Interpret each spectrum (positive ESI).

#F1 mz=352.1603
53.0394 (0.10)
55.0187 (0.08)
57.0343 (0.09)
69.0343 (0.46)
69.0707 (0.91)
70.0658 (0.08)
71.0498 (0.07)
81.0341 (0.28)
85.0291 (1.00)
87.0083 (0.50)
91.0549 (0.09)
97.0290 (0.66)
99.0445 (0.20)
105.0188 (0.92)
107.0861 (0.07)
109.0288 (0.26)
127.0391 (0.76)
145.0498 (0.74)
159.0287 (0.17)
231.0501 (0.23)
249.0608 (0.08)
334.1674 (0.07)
C14H26NO9+; most likely C14H22O9 as [M+NH4]+. No structure assigned. CE 27.5.
Candidates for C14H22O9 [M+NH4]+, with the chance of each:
- CC(C)=CCOC1OC(COC(=O)CC(=O)O)C(O)C(O)C1O (in silico) 10%
- C=CC(C)(C)OC1OC(COC(=O)CC(=O)O)C(O)C(O)C1O (in silico) 4%
- none of these 86%
Fragment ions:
- 249.0608 C9H13O8+
- 159.0287 C6H7O5+
- 145.0498 C6H9O4+
- 127.0391 C6H7O3+
- 109.0288 C6H5O2+
- 107.0861 C8H11+
- 105.0188 C3H5O4+
- 99.0445 C5H7O2+
- 97.0290 C5H5O2+
- 91.0549 C7H7+
- 87.0083 C3H3O3+
- 85.0291 C4H5O2+
- 81.0341 C5H5O+
- 71.0498 C4H7O+
- 69.0707 C5H9+
- 69.0343 C4H5O+
- 57.0343 C3H5O+
- 55.0187 C3H3O+
- 53.0394 C4H5+

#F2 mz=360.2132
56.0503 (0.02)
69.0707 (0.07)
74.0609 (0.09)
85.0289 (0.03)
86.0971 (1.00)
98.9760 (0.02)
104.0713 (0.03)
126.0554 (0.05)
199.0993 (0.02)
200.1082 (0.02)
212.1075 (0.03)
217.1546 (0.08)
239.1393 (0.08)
C16H30N3O6+; most likely C16H29N3O6 as [M+H]+. No structure assigned. CE 27.5.
Fragment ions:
- 239.1393 C12H19N2O3+
- 217.1546 C10H21N2O3+
- 126.0554 C6H8NO2+
- 86.0971 C5H12N+
- 74.0609 C3H8NO+
- 69.0707 C5H9+

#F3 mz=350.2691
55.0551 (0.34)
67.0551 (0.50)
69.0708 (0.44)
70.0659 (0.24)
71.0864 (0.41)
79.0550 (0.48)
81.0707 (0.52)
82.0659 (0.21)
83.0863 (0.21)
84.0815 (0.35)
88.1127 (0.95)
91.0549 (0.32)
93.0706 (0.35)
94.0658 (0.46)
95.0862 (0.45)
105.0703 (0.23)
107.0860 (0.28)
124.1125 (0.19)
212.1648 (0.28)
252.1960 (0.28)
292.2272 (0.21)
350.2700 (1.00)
The ion is C21H36NO3+. CE 27.5.
Fragment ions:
- 350.2700 precursor
- 292.2272 C18H30NO2+ (C3H6O lost)
- 252.1960 C15H26NO2+ (C6H10O lost)
- 212.1648 C12H22NO2+
- 124.1125 C8H14N+
- 107.0860 C8H11+
- 105.0703 C8H9+
- 95.0862 C7H11+
- 94.0658 C6H8N+
- 93.0706 C7H9+
- 91.0549 C7H7+
- 88.1127 C5H14N+
- 84.0815 C5H10N+
- 83.0863 C6H11+
- 82.0659 C5H8N+
- 81.0707 C6H9+
- 79.0550 C6H7+
- 71.0864 C5H11+
- 70.0659 C4H8N+
- 69.0708 C5H9+
- 67.0551 C5H7+
- 55.0551 C4H7+

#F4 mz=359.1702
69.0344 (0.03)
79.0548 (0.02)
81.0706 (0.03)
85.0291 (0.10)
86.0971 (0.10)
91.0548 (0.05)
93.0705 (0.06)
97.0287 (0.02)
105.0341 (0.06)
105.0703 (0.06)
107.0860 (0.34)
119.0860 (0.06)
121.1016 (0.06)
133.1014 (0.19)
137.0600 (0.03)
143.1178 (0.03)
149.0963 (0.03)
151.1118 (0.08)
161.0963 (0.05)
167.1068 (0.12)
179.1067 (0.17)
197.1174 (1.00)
C17H27O8+; most likely C17H26O8 as [M+H]+. No structure assigned. CE 27.5.
Fragment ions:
- 197.1174 C11H17O3+
- 179.1067 C11H15O2+
- 167.1068 C10H15O2+
- 161.0963 C11H13O+
- 151.1118 C10H15O+
- 133.1014 C10H13+
- 121.1016 C9H13+
- 119.0860 C9H11+
- 107.0860 C8H11+
- 105.0703 C8H9+
- 105.0341 C7H5O+
- 93.0705 C7H9+
- 91.0548 C7H7+
- 85.0291 C4H5O2+

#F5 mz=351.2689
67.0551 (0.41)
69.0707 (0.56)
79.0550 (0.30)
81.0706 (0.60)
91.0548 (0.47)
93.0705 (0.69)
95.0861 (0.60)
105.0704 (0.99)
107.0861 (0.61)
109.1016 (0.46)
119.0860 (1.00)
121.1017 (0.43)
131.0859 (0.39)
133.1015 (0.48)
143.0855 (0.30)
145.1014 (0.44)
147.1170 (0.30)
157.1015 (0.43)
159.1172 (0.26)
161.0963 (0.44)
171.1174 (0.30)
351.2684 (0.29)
The ion is C25H35O+. Likely class: Prenol lipids. CE 27.5.
Fragment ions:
- 351.2684 precursor
- 171.1174 C13H15+
- 161.0963 C11H13O+
- 159.1172 C12H15+
- 157.1015 C12H13+
- 147.1170 C11H15+
- 145.1014 C11H13+
- 143.0855 C11H11+
- 133.1015 C10H13+
- 131.0859 C10H11+
- 121.1017 C9H13+
- 119.0860 C9H11+
- 109.1016 C8H13+
- 107.0861 C8H11+
- 105.0704 C8H9+
- 95.0861 C7H11+
- 93.0705 C7H9+
- 91.0548 C7H7+
- 81.0706 C6H9+
- 79.0550 C6H7+
- 69.0707 C5H9+
- 67.0551 C5H7+

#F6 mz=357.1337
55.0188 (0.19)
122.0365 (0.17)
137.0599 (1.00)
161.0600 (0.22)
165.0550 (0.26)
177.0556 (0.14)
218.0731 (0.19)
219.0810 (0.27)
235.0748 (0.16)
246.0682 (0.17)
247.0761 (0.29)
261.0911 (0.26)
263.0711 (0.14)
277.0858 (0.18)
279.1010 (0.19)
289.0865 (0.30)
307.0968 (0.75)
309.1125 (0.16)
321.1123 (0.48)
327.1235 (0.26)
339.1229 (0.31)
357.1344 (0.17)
The ion is C20H21O6+. CE 27.5.
Fragment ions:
- 357.1344 precursor
- 339.1229 C20H19O5+ (H2O lost)
- 327.1235 C19H19O5+ (CH2O lost)
- 321.1123 C20H17O4+ (2 H2O lost)
- 309.1125 C19H17O4+ (CH4O2 lost)
- 307.0968 C19H15O4+ (CH6O2 lost)
- 289.0865 C19H13O3+ (CH8O3 lost)
- 277.0858 C18H13O3+ (C2H8O3 lost)
- 263.0711 C17H11O3+ (C3H10O3 lost)
- 261.0911 C18H13O2+ (C2H8O4 lost)
- 247.0761 C17H11O2+
- 246.0682 C17H10O2+•
- 219.0810 C16H11O+
- 218.0731 C16H10O+•
- 177.0556 C10H9O3+
- 165.0550 C9H9O3+
- 161.0600 C10H9O2+
- 137.0599 C8H9O2+
- 122.0365 C7H6O2+•
- 55.0188 C3H3O+

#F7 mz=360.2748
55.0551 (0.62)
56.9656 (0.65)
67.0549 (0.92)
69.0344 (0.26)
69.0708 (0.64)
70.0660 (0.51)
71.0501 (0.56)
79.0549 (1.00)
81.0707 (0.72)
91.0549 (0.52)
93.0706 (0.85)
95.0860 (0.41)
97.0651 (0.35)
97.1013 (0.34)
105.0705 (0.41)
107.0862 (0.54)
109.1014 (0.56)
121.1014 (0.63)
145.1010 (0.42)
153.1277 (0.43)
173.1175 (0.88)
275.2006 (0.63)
The ion is C19H38NO5+. CE 27.5.
Fragment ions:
- 275.2006 C18H27O2+ (CH11NO3 lost)
- 173.1175 C9H17O3+
- 153.1277 C10H17O+
- 145.1010 C11H13+
- 121.1014 C9H13+
- 109.1014 C8H13+
- 107.0862 C8H11+
- 105.0705 C8H9+
- 97.1013 C7H13+
- 97.0651 C6H9O+
- 95.0860 C7H11+
- 93.0706 C7H9+
- 91.0549 C7H7+
- 81.0707 C6H9+
- 79.0549 C6H7+
- 71.0501 C4H7O+
- 69.0708 C5H9+
- 69.0344 C4H5O+
- 67.0549 C5H7+
- 55.0551 C4H7+

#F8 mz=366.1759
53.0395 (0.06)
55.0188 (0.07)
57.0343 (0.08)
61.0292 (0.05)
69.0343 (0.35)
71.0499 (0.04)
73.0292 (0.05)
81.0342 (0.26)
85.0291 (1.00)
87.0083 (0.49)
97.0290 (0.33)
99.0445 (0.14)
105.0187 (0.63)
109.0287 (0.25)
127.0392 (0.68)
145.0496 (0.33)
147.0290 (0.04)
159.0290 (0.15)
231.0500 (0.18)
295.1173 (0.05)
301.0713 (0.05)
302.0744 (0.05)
C15H28NO9+; most likely C15H24O9 as [M+NH4]+. No structure assigned. CE 27.5.
Candidates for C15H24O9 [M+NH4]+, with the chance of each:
- CCC=CCCOC1OC(COC(=O)CC(=O)O)C(O)C(O)C1O 43%
- none of these 57%
Fragment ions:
- 159.0290 C6H7O5+
- 145.0496 C6H9O4+
- 127.0392 C6H7O3+
- 109.0287 C6H5O2+
- 105.0187 C3H5O4+
- 99.0445 C5H7O2+
- 97.0290 C5H5O2+
- 87.0083 C3H3O3+
- 85.0291 C4H5O2+
- 81.0342 C5H5O+
- 73.0292 C3H5O2+
- 71.0499 C4H7O+
- 69.0343 C4H5O+
- 61.0292 C2H5O2+
- 57.0343 C3H5O+
- 55.0188 C3H3O+
- 53.0395 C4H5+

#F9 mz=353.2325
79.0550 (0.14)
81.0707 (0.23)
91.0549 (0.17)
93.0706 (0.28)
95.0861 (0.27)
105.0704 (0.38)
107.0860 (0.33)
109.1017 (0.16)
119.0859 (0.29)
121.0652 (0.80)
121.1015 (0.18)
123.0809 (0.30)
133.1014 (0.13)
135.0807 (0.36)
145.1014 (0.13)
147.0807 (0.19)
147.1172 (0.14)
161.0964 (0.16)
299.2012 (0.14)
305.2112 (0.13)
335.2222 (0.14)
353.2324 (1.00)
C20H33O5+; most likely C20H32O5 as [M+H]+. No structure assigned. CE 27.5.
Fragment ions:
- 353.2324 precursor
- 335.2222 C20H31O4+ (H2O lost)
- 305.2112 C19H29O3+ (CH4O2 lost)
- 299.2012 C20H27O2+ (3 H2O lost)
- 161.0964 C11H13O+
- 147.1172 C11H15+
- 147.0807 C10H11O+
- 145.1014 C11H13+
- 135.0807 C9H11O+
- 133.1014 C10H13+
- 123.0809 C8H11O+
- 121.1015 C9H13+
- 121.0652 C8H9O+
- 119.0859 C9H11+
- 109.1017 C8H13+
- 107.0860 C8H11+
- 105.0704 C8H9+
- 95.0861 C7H11+
- 93.0706 C7H9+
- 91.0549 C7H7+
- 81.0707 C6H9+
- 79.0550 C6H7+

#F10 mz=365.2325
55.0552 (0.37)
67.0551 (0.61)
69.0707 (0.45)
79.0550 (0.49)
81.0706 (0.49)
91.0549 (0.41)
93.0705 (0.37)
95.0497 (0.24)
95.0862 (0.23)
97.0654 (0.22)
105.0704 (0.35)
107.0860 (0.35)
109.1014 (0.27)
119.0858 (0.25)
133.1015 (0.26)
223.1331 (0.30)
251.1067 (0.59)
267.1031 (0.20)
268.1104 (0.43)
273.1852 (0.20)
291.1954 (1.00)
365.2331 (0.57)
The ion is C21H33O5+. CE 27.5.
Fragment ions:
- 365.2331 precursor
- 291.1954 C18H27O3+ (C3H6O2 lost)
- 273.1852 C18H25O2+ (C3H8O3 lost)
- 223.1331 C13H19O3+
- 133.1015 C10H13+
- 119.0858 C9H11+
- 109.1014 C8H13+
- 107.0860 C8H11+
- 105.0704 C8H9+
- 97.0654 C6H9O+
- 95.0862 C7H11+
- 95.0497 C6H7O+
- 93.0705 C7H9+
- 91.0549 C7H7+
- 81.0706 C6H9+
- 79.0550 C6H7+
- 69.0707 C5H9+
- 67.0551 C5H7+
- 55.0552 C4H7+

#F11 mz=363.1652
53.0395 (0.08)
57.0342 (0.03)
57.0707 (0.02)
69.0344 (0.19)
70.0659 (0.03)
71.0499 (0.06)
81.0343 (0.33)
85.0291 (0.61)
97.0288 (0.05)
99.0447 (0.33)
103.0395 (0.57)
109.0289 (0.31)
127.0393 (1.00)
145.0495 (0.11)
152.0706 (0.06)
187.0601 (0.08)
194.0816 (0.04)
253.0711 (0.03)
The ion is C16H27O9+. CE 27.5.
Fragment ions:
- 187.0601 C8H11O5+
- 145.0495 C6H9O4+
- 127.0393 C6H7O3+
- 109.0289 C6H5O2+
- 103.0395 C4H7O3+
- 99.0447 C5H7O2+
- 97.0288 C5H5O2+
- 85.0291 C4H5O2+
- 81.0343 C5H5O+
- 71.0499 C4H7O+
- 69.0344 C4H5O+
- 53.0395 C4H5+

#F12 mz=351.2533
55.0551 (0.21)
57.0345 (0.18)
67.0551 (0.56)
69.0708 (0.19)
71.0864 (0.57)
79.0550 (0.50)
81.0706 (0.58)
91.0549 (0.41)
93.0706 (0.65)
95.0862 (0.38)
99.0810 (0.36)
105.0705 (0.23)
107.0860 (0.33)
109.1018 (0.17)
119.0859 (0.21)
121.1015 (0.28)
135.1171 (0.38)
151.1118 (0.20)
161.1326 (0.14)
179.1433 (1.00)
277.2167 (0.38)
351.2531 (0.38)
The ion is C21H35O4+. CE 27.5.
Fragment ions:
- 351.2531 precursor
- 277.2167 C18H29O2+ (C3H6O2 lost)
- 179.1433 C12H19O+
- 161.1326 C12H17+
- 151.1118 C10H15O+
- 135.1171 C10H15+
- 121.1015 C9H13+
- 119.0859 C9H11+
- 109.1018 C8H13+
- 107.0860 C8H11+
- 105.0705 C8H9+
- 99.0810 C6H11O+
- 95.0862 C7H11+
- 93.0706 C7H9+
- 91.0549 C7H7+
- 81.0706 C6H9+
- 79.0550 C6H7+
- 71.0864 C5H11+
- 69.0708 C5H9+
- 67.0551 C5H7+
- 57.0345 C3H5O+
- 55.0551 C4H7+

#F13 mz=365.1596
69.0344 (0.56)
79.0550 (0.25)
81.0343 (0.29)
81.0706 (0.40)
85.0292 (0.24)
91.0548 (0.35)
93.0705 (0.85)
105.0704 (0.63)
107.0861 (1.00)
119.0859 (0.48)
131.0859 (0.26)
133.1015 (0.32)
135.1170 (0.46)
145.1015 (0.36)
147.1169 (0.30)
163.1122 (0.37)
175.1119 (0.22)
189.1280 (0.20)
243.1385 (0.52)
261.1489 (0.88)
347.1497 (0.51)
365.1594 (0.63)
The ion is C19H25O7+. CE 27.5.
Fragment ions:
- 365.1594 precursor
- 347.1497 C19H23O6+ (H2O lost)
- 261.1489 C16H21O3+
- 243.1385 C16H19O2+
- 189.1280 C13H17O+
- 175.1119 C12H15O+
- 163.1122 C11H15O+
- 147.1169 C11H15+
- 145.1015 C11H13+
- 135.1170 C10H15+
- 133.1015 C10H13+
- 131.0859 C10H11+
- 119.0859 C9H11+
- 107.0861 C8H11+
- 105.0704 C8H9+
- 93.0705 C7H9+
- 91.0548 C7H7+
- 85.0292 C4H5O2+
- 81.0706 C6H9+
- 81.0343 C5H5O+
- 79.0550 C6H7+
- 69.0344 C4H5O+

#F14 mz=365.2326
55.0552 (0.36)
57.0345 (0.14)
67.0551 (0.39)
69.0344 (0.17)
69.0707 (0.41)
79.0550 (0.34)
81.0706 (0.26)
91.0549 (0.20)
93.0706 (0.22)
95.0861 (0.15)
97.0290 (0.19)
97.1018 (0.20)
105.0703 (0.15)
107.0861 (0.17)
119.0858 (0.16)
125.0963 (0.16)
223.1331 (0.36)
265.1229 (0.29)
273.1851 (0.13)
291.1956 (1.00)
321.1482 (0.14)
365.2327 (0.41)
The ion is C21H33O5+. CE 27.5.
Fragment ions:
- 365.2327 precursor
- 291.1956 C18H27O3+ (C3H6O2 lost)
- 273.1851 C18H25O2+ (C3H8O3 lost)
- 223.1331 C13H19O3+
- 125.0963 C8H13O+
- 119.0858 C9H11+
- 107.0861 C8H11+
- 105.0703 C8H9+
- 97.1018 C7H13+
- 97.0290 C5H5O2+
- 95.0861 C7H11+
- 93.0706 C7H9+
- 91.0549 C7H7+
- 81.0706 C6H9+
- 79.0550 C6H7+
- 69.0707 C5H9+
- 69.0344 C4H5O+
- 67.0551 C5H7+
- 57.0345 C3H5O+
- 55.0552 C4H7+

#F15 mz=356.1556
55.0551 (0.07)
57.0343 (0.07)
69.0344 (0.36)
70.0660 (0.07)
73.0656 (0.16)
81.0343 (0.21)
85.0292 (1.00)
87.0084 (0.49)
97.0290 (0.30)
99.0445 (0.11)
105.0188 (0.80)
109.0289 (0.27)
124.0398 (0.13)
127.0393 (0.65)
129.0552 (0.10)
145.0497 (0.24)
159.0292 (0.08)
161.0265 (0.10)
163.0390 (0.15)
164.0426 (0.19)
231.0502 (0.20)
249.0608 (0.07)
C13H26NO10+; most likely C13H22O10 as [M+NH4]+. No structure assigned. CE 27.5.
Fragment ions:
- 163.0390 C9H7O3+
- 159.0292 C6H7O5+
- 145.0497 C6H9O4+
- 129.0552 C6H9O3+
- 127.0393 C6H7O3+
- 109.0289 C6H5O2+
- 105.0188 C3H5O4+
- 99.0445 C5H7O2+
- 97.0290 C5H5O2+
- 87.0084 C3H3O3+
- 85.0292 C4H5O2+
- 81.0343 C5H5O+
- 73.0656 C4H9O+
- 69.0344 C4H5O+
- 57.0343 C3H5O+
- 55.0551 C4H7+

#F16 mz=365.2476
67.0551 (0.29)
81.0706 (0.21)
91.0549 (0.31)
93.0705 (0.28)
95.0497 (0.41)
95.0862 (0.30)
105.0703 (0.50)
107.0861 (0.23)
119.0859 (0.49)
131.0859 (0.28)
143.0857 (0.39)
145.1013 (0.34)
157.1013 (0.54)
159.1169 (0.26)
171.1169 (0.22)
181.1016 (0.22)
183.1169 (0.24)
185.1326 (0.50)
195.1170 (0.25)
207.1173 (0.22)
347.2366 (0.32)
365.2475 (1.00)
The ion is C25H33O2+. CE 27.5.
Fragment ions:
- 365.2475 precursor
- 207.1173 C16H15+
- 195.1170 C15H15+
- 185.1326 C14H17+
- 183.1169 C14H15+
- 181.1016 C14H13+
- 171.1169 C13H15+
- 159.1169 C12H15+
- 157.1013 C12H13+
- 145.1013 C11H13+
- 143.0857 C11H11+
- 131.0859 C10H11+
- 119.0859 C9H11+
- 107.0861 C8H11+
- 105.0703 C8H9+
- 95.0862 C7H11+
- 95.0497 C6H7O+
- 93.0705 C7H9+
- 91.0549 C7H7+
- 81.0706 C6H9+
- 67.0551 C5H7+

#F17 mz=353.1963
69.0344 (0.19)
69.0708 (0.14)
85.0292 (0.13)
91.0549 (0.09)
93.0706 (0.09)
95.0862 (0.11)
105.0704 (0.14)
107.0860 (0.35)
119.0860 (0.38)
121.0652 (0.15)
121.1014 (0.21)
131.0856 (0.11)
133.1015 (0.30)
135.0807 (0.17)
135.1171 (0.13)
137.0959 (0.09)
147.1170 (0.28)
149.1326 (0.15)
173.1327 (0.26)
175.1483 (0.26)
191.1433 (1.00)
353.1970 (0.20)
The ion is C19H29O6+. CE 27.5.
Fragment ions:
- 353.1970 precursor
- 191.1433 C13H19O+
- 175.1483 C13H19+
- 173.1327 C13H17+
- 149.1326 C11H17+
- 147.1170 C11H15+
- 137.0959 C9H13O+
- 135.1171 C10H15+
- 135.0807 C9H11O+
- 133.1015 C10H13+
- 131.0856 C10H11+
- 121.1014 C9H13+
- 121.0652 C8H9O+
- 119.0860 C9H11+
- 107.0860 C8H11+
- 105.0704 C8H9+
- 95.0862 C7H11+
- 93.0706 C7H9+
- 91.0549 C7H7+
- 85.0292 C4H5O2+
- 69.0708 C5H9+
- 69.0344 C4H5O+

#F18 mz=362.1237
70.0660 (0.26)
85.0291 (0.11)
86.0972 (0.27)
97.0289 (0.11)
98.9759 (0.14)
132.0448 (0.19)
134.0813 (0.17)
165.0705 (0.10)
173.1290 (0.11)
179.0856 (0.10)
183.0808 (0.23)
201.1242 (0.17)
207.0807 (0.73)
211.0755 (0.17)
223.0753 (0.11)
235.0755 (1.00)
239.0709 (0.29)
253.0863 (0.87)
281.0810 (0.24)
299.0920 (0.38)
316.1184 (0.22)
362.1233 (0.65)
The ion is C18H20NO7+. CE 27.5.
Fragment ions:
- 362.1233 precursor
- 316.1184 C17H18NO5+ (CH2O2 lost)
- 299.0920 C17H15O5+ (CH5NO2 lost)
- 281.0810 C17H13O4+ (CH7NO3 lost)
- 253.0863 C16H13O3+
- 239.0709 C15H11O3+
- 235.0755 C16H11O2+
- 223.0753 C15H11O2+
- 211.0755 C14H11O2+
- 207.0807 C15H11O+
- 183.0808 C13H11O+
- 179.0856 C14H11+
- 165.0705 C13H9+
- 134.0813 C5H12NO3+
- 132.0448 C8H6NO+
- 97.0289 C5H5O2+
- 86.0972 C5H12N+
- 85.0291 C4H5O2+
- 70.0660 C4H8N+

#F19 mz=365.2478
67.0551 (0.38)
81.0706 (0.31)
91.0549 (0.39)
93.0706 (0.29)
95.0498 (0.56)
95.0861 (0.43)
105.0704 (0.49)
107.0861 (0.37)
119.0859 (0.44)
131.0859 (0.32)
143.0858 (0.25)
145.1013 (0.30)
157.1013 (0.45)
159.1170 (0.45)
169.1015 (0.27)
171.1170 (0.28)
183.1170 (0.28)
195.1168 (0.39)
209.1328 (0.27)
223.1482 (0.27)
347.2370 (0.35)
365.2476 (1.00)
The ion is C25H33O2+. CE 27.5.
Fragment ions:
- 365.2476 precursor
- 347.2370 C25H31O+ (H2O lost)
- 223.1482 C17H19+
- 209.1328 C16H17+
- 195.1168 C15H15+
- 183.1170 C14H15+
- 171.1170 C13H15+
- 169.1015 C13H13+
- 159.1170 C12H15+
- 157.1013 C12H13+
- 145.1013 C11H13+
- 143.0858 C11H11+
- 131.0859 C10H11+
- 119.0859 C9H11+
- 107.0861 C8H11+
- 105.0704 C8H9+
- 95.0861 C7H11+
- 95.0498 C6H7O+
- 93.0706 C7H9+
- 91.0549 C7H7+
- 81.0706 C6H9+
- 67.0551 C5H7+

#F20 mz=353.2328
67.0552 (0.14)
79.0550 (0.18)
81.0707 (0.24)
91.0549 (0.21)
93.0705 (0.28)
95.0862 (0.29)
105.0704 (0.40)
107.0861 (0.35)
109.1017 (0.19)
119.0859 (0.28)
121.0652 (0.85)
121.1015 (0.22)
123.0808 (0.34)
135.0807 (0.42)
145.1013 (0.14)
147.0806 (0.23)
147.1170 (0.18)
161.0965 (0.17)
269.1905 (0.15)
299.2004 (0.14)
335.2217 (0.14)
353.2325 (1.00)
C20H33O5+; most likely C20H32O5 as [M+H]+. No structure assigned. CE 27.5.
Fragment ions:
- 353.2325 precursor
- 335.2217 C20H31O4+ (H2O lost)
- 299.2004 C20H27O2+ (3 H2O lost)
- 269.1905 C19H25O+ (CH8O4 lost)
- 161.0965 C11H13O+
- 147.1170 C11H15+
- 147.0806 C10H11O+
- 145.1013 C11H13+
- 135.0807 C9H11O+
- 123.0808 C8H11O+
- 121.1015 C9H13+
- 121.0652 C8H9O+
- 119.0859 C9H11+
- 109.1017 C8H13+
- 107.0861 C8H11+
- 105.0704 C8H9+
- 95.0862 C7H11+
- 93.0705 C7H9+
- 91.0549 C7H7+
- 81.0707 C6H9+
- 79.0550 C6H7+
- 67.0552 C5H7+

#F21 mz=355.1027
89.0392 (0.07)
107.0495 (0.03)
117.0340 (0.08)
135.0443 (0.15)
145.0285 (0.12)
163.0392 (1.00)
C16H18O9, seen as [M+H]+. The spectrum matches Chlorogenic Acid, O=C(C=Cc1ccc(O)c(O)c1)OC1CC(O)(C(=O)O)CC(O)C1O (MSI level 2). Alternative with the same formula: Cryptochlorogenic acid (O=C(C=Cc1ccc(O)c(O)c1)OC1C(O)CC(O)(C(=O)O)CC1O). Compound class: Organooxygen compounds. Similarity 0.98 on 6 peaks. CE 27.5.
Fragment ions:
- 163.0392 C9H7O3+
- 145.0285 C9H5O2+
- 135.0443 C8H7O2+
- 117.0340 C8H5O+
- 107.0495 C7H7O+
- 89.0392 C7H5+

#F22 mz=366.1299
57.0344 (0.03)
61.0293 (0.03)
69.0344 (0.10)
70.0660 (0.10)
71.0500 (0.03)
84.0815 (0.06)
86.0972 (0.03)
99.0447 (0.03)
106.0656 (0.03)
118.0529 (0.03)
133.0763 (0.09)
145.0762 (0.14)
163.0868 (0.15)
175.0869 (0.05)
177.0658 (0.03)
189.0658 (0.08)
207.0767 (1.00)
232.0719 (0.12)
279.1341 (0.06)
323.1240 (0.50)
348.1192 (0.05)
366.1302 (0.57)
C16H20N3O7+; most likely C16H19N3O7 as [M+H]+. No structure assigned. CE 27.5.
Fragment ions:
- 366.1302 precursor
- 348.1192 C16H18N3O6+ (H2O lost)
- 323.1240 C15H19N2O6+ (HNCO lost)
- 279.1341 C14H19N2O4+ (C2HNO3 lost)
- 232.0719 C11H10N3O3+
- 207.0767 C10H11N2O3+
- 189.0658 C10H9N2O2+
- 175.0869 C10H11N2O+
- 163.0868 C9H11N2O+
- 145.0762 C9H9N2+
- 133.0763 C8H9N2+
- 84.0815 C5H10N+
- 70.0660 C4H8N+
- 69.0344 C4H5O+

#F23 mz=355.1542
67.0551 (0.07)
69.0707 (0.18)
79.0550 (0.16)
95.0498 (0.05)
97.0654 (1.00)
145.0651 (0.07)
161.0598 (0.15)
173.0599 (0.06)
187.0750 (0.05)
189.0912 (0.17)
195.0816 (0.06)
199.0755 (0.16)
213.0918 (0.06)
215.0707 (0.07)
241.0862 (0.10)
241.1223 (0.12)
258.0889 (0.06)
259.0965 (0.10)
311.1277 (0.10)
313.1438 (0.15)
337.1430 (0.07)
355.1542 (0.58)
The ion is C21H23O5+. CE 27.5.
Fragment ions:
- 355.1542 precursor
- 313.1438 C19H21O4+ (C2H2O lost)
- 311.1277 C19H19O4+ (C2H4O lost)
- 259.0965 C15H15O4+ (C6H8O lost)
- 241.1223 C16H17O2+
- 241.0862 C15H13O3+
- 215.0707 C13H11O3+
- 213.0918 C14H13O2+
- 199.0755 C13H11O2+
- 195.0816 C14H11O+
- 189.0912 C12H13O2+
- 187.0750 C12H11O2+
- 173.0599 C11H9O2+
- 161.0598 C10H9O2+
- 145.0651 C10H9O+
- 97.0654 C6H9O+
- 95.0498 C6H7O+
- 79.0550 C6H7+
- 69.0707 C5H9+
- 67.0551 C5H7+

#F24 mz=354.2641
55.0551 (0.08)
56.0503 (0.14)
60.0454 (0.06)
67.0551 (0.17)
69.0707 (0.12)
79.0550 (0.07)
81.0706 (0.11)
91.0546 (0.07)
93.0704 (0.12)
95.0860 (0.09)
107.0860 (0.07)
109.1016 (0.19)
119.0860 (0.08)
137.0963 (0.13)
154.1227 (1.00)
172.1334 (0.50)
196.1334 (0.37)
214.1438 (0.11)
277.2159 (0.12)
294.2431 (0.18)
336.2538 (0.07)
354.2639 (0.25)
The ion is C20H36NO4+. CE 27.5.
Fragment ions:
- 354.2639 precursor
- 336.2538 C20H34NO3+ (H2O lost)
- 294.2431 C18H32NO2+ (C2H4O2 lost)
- 277.2159 C18H29O2+ (C2H7NO2 lost)
- 214.1438 C11H20NO3+
- 196.1334 C11H18NO2+
- 172.1334 C9H18NO2+
- 154.1227 C9H16NO+
- 137.0963 C9H13O+
- 119.0860 C9H11+
- 109.1016 C8H13+
- 107.0860 C8H11+
- 95.0860 C7H11+
- 93.0704 C7H9+
- 91.0546 C7H7+
- 81.0706 C6H9+
- 79.0550 C6H7+
- 69.0707 C5H9+
- 67.0551 C5H7+
- 60.0454 C2H6NO+
- 56.0503 C3H6N+
- 55.0551 C4H7+

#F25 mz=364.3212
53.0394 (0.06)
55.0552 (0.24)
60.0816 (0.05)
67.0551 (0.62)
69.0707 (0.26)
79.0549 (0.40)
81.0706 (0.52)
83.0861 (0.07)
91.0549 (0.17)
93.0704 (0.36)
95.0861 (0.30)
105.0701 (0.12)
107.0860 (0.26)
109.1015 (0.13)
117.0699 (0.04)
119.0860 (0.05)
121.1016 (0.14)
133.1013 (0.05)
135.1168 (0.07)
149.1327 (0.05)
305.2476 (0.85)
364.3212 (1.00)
C23H42NO2+; most likely C23H42NO2 as [M]+. No structure assigned. Likely class: Organonitrogen compounds. CE 27.5.
Fragment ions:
- 364.3212 precursor
- 305.2476 C20H33O2+ (C3H9N lost)
- 149.1327 C11H17+
- 135.1168 C10H15+
- 133.1013 C10H13+
- 121.1016 C9H13+
- 119.0860 C9H11+
- 117.0699 C9H9+
- 109.1015 C8H13+
- 107.0860 C8H11+
- 105.0701 C8H9+
- 95.0861 C7H11+
- 93.0704 C7H9+
- 91.0549 C7H7+
- 83.0861 C6H11+
- 81.0706 C6H9+
- 79.0549 C6H7+
- 69.0707 C5H9+
- 67.0551 C5H7+
- 60.0816 C3H10N+
- 55.0552 C4H7+
- 53.0394 C4H5+

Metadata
Study organism: Juncus setchuensis
Acquired on: Q Exactive
Title: Reference metabolome of Juncus setchuensis, several tissues, redundant spectra removed
